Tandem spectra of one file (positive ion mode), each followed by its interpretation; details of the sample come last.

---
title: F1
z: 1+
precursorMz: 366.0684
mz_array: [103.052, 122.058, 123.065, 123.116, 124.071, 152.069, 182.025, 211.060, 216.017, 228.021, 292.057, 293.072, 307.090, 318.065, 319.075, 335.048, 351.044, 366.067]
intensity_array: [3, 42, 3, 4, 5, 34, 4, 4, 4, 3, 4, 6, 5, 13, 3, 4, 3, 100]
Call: Composition C16H14F2N3O3S+; not identified further. Likely class: Benzimidazoles. RT = 7.2 min Energy setting: 27.
Peak assignments: 366.067 C16H14F2N3O3S+ precursor | 318.065 C15H10F2N3O3+ (loss of CH4S) | 293.072 C14H14FN2O2S+ (loss of C2FNO) | 292.057 C15H12F2NOS+ (loss of CH2N2O2) | 152.069 C8H10NO2+ | 122.058 C7H8NO+

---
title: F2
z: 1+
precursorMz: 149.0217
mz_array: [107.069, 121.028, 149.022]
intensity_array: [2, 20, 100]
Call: Composition C8H5O3+; not identified further. May be an in-source fragment. RT = 7.3 min Energy setting: 9.
Peak assignments: 149.022 C8H5O3+ precursor | 121.028 C7H5O2+ (loss of CO)

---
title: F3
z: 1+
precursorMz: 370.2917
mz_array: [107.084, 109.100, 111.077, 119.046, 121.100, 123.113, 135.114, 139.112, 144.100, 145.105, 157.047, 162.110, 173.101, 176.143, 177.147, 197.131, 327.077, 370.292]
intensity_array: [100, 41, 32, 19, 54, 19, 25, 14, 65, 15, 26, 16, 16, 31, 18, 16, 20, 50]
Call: Composition C21H40NO4+; not identified further. RT = 7.5 min Energy setting: 27.
Peak assignments: 370.292 C21H40NO4+ precursor | 197.131 C15H17+ | 177.147 C9H21O3+ | 162.110 C7H16NO3+ | 157.047 C7H9O4+ | 144.100 C7H14NO2+ | 135.114 C10H15+ | 121.100 C9H13+ | 109.100 C8H13+ | 107.084 C8H11+

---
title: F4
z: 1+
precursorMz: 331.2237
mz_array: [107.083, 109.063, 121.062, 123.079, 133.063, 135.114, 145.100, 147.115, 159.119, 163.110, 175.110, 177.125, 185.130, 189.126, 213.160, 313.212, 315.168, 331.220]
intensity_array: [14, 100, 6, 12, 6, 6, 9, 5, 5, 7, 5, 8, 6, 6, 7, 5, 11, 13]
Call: Composition C21H31O3+; not identified further. Likely class: Steroids and steroid derivatives. RT = 7.6 min Energy setting: 24.
Peak assignments: 331.220 C21H31O3+ precursor | 313.212 C21H29O2+ (loss of H2O) | 213.160 C16H21+ | 189.126 C13H17O+ | 185.130 C14H17+ | 177.125 C12H17O+ | 175.110 C12H15O+ | 163.110 C11H15O+ | 147.115 C11H15+ | 145.100 C11H13+ | 133.063 C9H9O+ | 123.079 C8H11O+ | 109.063 C7H9O+ | 107.083 C8H11+

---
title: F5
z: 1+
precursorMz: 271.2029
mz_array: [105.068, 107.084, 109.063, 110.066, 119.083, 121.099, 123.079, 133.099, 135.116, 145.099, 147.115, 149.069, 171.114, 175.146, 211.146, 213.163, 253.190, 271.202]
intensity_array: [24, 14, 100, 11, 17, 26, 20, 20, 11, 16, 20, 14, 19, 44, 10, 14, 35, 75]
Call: Composition C19H27O+; not identified further. RT = 7.8 min Energy setting: 19.
Peak assignments: 271.202 C19H27O+ precursor | 211.146 C16H19+ (loss of C3H8O) | 175.146 C13H19+ (loss of C6H8O) | 171.114 C13H15+ | 147.115 C11H15+ | 145.099 C11H13+ | 135.116 C10H15+ | 133.099 C10H13+ | 123.079 C8H11O+ | 121.099 C9H13+ | 119.083 C9H11+ | 109.063 C7H9O+ | 107.084 C8H11+ | 105.068 C8H9+

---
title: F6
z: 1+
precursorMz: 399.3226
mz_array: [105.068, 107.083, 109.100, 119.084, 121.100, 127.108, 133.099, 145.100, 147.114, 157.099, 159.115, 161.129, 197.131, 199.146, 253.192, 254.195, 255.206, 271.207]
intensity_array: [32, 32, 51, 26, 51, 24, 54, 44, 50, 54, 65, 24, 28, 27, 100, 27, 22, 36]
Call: Composition C27H43O2+; not identified further. RT = 8.2 min Energy setting: 29.
Peak assignments: 253.192 C19H25+ | 199.146 C15H19+ | 197.131 C15H17+ | 159.115 C12H15+ | 157.099 C12H13+ | 147.114 C11H15+ | 145.100 C11H13+ | 133.099 C10H13+ | 121.100 C9H13+ | 119.084 C9H11+ | 109.100 C8H13+ | 105.068 C8H9+

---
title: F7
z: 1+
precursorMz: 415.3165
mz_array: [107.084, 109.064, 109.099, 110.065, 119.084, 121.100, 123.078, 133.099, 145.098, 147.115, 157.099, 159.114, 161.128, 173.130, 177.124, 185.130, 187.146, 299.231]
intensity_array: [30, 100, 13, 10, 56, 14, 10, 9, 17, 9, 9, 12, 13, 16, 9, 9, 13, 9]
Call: Ion C27H43O3+, likely [M+H]+ of C27H42O3; structure open. Likely class: Steroids and steroid derivatives. RT = 8.2 min Energy setting: 31.
Peak assignments: 187.146 C14H19+ | 185.130 C14H17+ | 173.130 C13H17+ | 159.114 C12H15+ | 157.099 C12H13+ | 147.115 C11H15+ | 133.099 C10H13+ | 121.100 C9H13+ | 119.084 C9H11+ | 109.099 C8H13+ | 109.064 C7H9O+ | 107.084 C8H11+

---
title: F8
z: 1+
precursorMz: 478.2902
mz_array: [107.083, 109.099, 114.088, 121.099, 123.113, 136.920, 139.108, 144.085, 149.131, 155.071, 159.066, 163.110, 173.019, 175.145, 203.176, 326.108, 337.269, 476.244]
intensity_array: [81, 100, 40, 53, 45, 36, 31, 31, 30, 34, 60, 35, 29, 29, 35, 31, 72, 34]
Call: Level 4: C23H45NO7P+. RT = 8.4 min Energy setting: 35.8.
Peak assignments: 337.269 C21H37O3+ | 203.176 C15H23+ | 175.145 C13H19+ | 173.019 C3H10O6P+ | 163.110 C11H15O+ | 159.066 C10H9NO+• | 155.071 C11H9N+• | 149.131 C11H17+ | 121.099 C9H13+ | 109.099 C8H13+

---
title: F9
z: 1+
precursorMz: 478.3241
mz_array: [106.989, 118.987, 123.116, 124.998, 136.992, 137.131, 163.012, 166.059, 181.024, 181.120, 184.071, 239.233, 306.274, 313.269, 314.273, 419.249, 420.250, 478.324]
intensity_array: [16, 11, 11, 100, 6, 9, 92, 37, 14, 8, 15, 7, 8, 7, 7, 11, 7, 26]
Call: Composition C24H49NO6P+; not identified further. Likely class: Glycerophospholipids. RT = 8.7 min Energy setting: 35.8.
Peak assignments: 478.324 C24H49NO6P+ precursor | 419.249 C21H40O6P+ (loss of C3H9N) | 313.269 C19H37O3+ | 306.274 C20H36NO+ | 239.233 C16H31O+ | 184.071 C5H15NO4P+ | 181.120 C11H17O2+ | 181.024 C5H10O5P+ | 166.059 C9H10O3+• | 137.131 C10H17+ | 124.998 C2H6O4P+ | 106.989 C2H4O3P+

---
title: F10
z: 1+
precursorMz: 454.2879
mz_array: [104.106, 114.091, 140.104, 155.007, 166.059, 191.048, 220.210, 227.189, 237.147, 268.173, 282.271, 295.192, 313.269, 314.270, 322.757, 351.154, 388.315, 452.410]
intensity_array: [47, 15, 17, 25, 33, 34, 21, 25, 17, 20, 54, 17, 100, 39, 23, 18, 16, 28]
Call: [M+H]+ of LPE 16:0, C21H44NO7P (rule-based lipid annotation). Branching and the place of the chain on the backbone are not determined. RT = 8.7 min Energy setting: 34.
Peak assignments: 313.269 C19H37O3+

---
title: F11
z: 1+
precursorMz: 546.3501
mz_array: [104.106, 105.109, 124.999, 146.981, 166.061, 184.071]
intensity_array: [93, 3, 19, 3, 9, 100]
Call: Ion C28H53NO7P+, likely [M+H]+ of C28H52NO7P; structure open. Likely class: Glycerophospholipids. RT = 9.2 min Energy setting: 41.
Peak assignments: 184.071 C5H15NO4P+ | 166.061 C5H13NO3P+ | 124.999 C2H6O4P+ | 104.106 C5H14NO+

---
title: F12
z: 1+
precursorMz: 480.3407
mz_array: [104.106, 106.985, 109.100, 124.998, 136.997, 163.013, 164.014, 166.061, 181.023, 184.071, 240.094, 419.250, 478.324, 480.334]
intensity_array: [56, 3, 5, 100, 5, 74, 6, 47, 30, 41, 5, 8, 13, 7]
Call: Level 3: C24H50NO6P | [M+H]+ | LPC O-16:1 or isomer. The chain is known only by its carbons and double bonds. Belongs to ether lysophosphatidylcholine. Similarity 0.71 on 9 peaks. RT = 9.2 min Energy setting: 36.
Peak assignments: 480.334 C24H51NO6P+ precursor | 184.071 C5H15NO4P+ | 181.023 C5H10O5P+ | 166.061 C5H13NO3P+ | 124.998 C2H6O4P+ | 104.106 C5H14NO+

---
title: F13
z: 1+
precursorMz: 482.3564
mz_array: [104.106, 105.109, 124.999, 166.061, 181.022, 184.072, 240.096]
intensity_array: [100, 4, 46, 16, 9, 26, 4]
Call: [M+H]+ of LPC O-16:0, C24H52NO6P; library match, given at the level the spectrum supports. Ambiguous: PC O-16:0 fits too. (ether lysophosphatidylcholine). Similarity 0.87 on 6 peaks. RT = 9.2 min Energy setting: 36.
Peak assignments: 240.096 C8H19NO5P+ | 184.072 C5H15NO4P+ | 124.999 C2H6O4P+ | 104.106 C5H14NO+

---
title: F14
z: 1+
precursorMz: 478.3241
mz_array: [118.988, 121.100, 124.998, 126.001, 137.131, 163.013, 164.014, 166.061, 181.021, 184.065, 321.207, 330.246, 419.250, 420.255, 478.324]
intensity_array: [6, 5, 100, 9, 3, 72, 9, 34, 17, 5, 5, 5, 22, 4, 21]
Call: Composition C24H49NO6P+; not identified further. Likely class: Glycerophospholipids. RT = 9.2 min Energy setting: 35.8.
Peak assignments: 478.324 C24H49NO6P+ precursor | 419.250 C21H40O6P+ (loss of C3H9N) | 166.061 C5H13NO3P+ | 163.013 C5H8O4P+ | 124.998 C2H6O4P+ | 121.100 C9H13+ | 118.988 C3H4O3P+

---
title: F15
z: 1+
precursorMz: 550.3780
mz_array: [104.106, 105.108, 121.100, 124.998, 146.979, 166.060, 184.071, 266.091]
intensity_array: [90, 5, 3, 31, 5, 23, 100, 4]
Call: Lipid LPC 20:1 (C28H56NO7P, [M+H]+); chains and positions are not fixed. RT = 9.6 min Energy setting: 42.
Peak assignments: 266.091 C13H17NO3P+ | 184.071 C5H15NO4P+ | 166.060 C5H13NO3P+ | 124.998 C2H6O4P+ | 104.106 C5H14NO+

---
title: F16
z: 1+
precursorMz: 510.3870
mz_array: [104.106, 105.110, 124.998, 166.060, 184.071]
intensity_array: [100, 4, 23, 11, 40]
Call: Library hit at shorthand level: LPC O-18:0 | C26H56NO6P | [M+H]+. The spectrum gives chain length, not branching or attachment site. Compound class: ether lysophosphatidylcholine. RT = 9.9 min Energy setting: 38.
Peak assignments: 184.071 C5H15NO4P+ | 124.998 C2H6O4P+ | 104.106 C5H14NO+

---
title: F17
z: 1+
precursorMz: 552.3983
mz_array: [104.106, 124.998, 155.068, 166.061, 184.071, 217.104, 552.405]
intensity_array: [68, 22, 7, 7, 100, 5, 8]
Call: LPC 20:0, C28H58NO7P, [M+H]+; lysophosphatidylcholine by its class-specific fragments. RT = 10.1 min Energy setting: 42.
Peak assignments: 184.071 C5H15NO4P+ | 166.061 C5H13NO3P+ | 155.068 C8H11O3+ | 124.998 C2H6O4P+ | 104.106 C5H14NO+

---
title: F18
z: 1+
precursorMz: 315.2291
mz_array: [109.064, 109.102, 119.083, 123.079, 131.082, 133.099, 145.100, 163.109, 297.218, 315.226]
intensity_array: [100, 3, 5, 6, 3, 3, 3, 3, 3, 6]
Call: Composition C21H31O2+; not identified further. Likely class: Steroids and steroid derivatives. RT = 10.3 min Energy setting: 23.
Peak assignments: 315.226 C21H31O2+ precursor | 123.079 C8H11O+ | 109.064 C7H9O+

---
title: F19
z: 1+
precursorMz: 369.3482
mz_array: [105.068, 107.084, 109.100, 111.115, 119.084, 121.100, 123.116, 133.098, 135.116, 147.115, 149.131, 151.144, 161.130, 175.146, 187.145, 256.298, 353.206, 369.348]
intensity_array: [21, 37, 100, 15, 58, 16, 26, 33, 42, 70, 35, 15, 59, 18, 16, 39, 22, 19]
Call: Composition C27H45+; not identified further. Likely class: Steroids and steroid derivatives. RT = 10.4 min Energy setting: 27.
Peak assignments: 369.348 C27H45+ precursor | 187.145 C14H19+ | 175.146 C13H19+ | 161.130 C12H17+ | 149.131 C11H17+ | 147.115 C11H15+ | 135.116 C10H15+ | 123.116 C9H15+ | 121.100 C9H13+ | 119.084 C9H11+ | 111.115 C8H15+ | 109.100 C8H13+ | 107.084 C8H11+ | 105.068 C8H9+

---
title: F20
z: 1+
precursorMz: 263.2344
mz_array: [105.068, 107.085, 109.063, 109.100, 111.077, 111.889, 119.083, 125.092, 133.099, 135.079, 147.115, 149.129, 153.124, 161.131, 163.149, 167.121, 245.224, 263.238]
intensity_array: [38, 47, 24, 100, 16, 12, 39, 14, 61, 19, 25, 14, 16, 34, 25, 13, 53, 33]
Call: Composition C18H31O+; not identified further. RT = 10.4 min Energy setting: 19.
Peak assignments: 245.224 C18H29+ (loss of H2O) | 161.131 C12H17+ | 147.115 C11H15+ | 135.079 C9H11O+ | 133.099 C10H13+ | 109.100 C8H13+ | 109.063 C7H9O+ | 107.085 C8H11+ | 105.068 C8H9+

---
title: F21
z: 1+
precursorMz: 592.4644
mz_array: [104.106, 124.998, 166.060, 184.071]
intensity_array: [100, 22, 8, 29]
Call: Lipid LPC O-24:1 (C32H66NO6P, [M+H]+); chains and positions are not fixed. RT = 10.6 min Energy setting: 45.
Peak assignments: 184.071 C5H15NO4P+ | 166.060 C5H13NO3P+ | 124.998 C2H6O4P+ | 104.106 C5H14NO+

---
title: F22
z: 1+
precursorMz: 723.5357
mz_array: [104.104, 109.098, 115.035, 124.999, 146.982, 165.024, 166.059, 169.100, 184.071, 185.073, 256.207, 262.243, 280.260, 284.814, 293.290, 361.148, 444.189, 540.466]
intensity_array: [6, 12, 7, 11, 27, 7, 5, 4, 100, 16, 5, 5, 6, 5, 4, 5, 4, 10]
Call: Composition C39H77N2NaO6P+; not identified further. Likely class: Sphingolipids. This ion alone may not settle the call. RT = 10.6 min Energy setting: 55.
Peak assignments: 280.260 C18H34NO+ | 169.100 C13H13+ | 165.024 C5H6N2NaO3+ | 146.982 C4H4O4P+ | 115.035 C3H8NaO3+

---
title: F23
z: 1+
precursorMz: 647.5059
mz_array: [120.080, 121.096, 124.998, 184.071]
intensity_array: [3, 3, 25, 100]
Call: [M+H]+ of SM 30:1;O2, C35H71N2O6P (rule-based lipid annotation). Sum composition; the individual chains are not resolved. RT = 10.7 min Energy setting: 49.
Peak assignments: 184.071 C5H15NO4P+ | 124.998 C2H6O4P+

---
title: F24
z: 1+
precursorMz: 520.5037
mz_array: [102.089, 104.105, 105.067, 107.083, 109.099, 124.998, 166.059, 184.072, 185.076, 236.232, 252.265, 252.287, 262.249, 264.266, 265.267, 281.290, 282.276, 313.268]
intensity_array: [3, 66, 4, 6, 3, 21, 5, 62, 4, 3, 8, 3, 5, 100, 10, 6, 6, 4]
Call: Level 4: C34H66NO2+. RT = 10.7 min Energy setting: 39.
Peak assignments: 282.276 C18H36NO+ | 264.266 C18H34N+ | 262.249 C18H32N+ | 252.265 C17H34N+ | 104.105 C5H14NO+

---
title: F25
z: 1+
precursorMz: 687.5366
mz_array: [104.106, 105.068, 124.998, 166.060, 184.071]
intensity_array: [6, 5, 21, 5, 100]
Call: [M+H]+ of SM 33:2;O2, C38H75N2O6P (rule-based lipid annotation). RT = 10.7 min Energy setting: 53.
Peak assignments: 184.071 C5H15NO4P+ | 166.060 C5H13NO3P+ | 124.998 C2H6O4P+ | 105.068 C8H9+ | 104.106 C5H14NO+

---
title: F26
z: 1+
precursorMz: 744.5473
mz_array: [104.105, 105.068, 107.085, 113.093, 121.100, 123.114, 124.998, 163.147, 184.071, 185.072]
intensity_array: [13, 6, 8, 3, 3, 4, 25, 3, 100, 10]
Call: Composition C41H79NO8P+; not identified further. Likely class: Glycerophospholipids. RT = 10.9 min Energy setting: 57.1.
Peak assignments: 184.071 C5H15NO4P+ | 124.998 C2H6O4P+ | 107.085 C8H11+ | 105.068 C8H9+ | 104.105 C5H14NO+

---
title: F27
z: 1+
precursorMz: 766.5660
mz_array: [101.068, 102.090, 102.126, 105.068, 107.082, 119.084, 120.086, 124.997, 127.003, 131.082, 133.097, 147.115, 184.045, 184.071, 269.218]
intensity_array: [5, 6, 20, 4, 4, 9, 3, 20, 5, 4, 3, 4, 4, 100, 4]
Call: ether phosphatidylcholine; PC O-36:5; C44H80NO7P; [M+H]+. Only the total of carbons and double bonds is known. RT = 10.9 min Energy setting: 59.
Peak assignments: 184.071 C5H15NO4P+ | 119.084 C9H11+ | 102.126 C6H16N+ | 102.090 C5H12NO+

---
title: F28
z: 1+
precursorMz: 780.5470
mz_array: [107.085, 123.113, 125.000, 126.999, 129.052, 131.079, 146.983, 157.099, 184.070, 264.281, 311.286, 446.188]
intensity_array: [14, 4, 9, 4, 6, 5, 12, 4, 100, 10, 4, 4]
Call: Ion C44H79NO8P+, likely [M+H]+ of C44H78NO8P; structure open. Likely class: Glycerophospholipids. RT = 11.1 min Energy setting: 60.
Peak assignments: 184.070 C5H15NO4P+ | 157.099 C12H13+ | 146.983 C4H4O4P+ | 129.052 C6H9O3+ | 107.085 C8H11+

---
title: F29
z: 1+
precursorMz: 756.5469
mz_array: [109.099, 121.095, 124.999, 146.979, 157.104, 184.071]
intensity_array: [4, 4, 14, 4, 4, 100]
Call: Ion C42H79NO8P+, likely [M+H]+ of C42H78NO8P; structure open. Likely class: Glycerophospholipids. RT = 11.1 min Energy setting: 58.
Peak assignments: 184.071 C5H15NO4P+ | 124.999 C2H6O4P+ | 109.099 C8H13+

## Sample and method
Organism or sample type: Homo sapiens
Acquired on: Agilent 6550 QTOF
Material: follicular fluid
Method: RPLC positive mode
This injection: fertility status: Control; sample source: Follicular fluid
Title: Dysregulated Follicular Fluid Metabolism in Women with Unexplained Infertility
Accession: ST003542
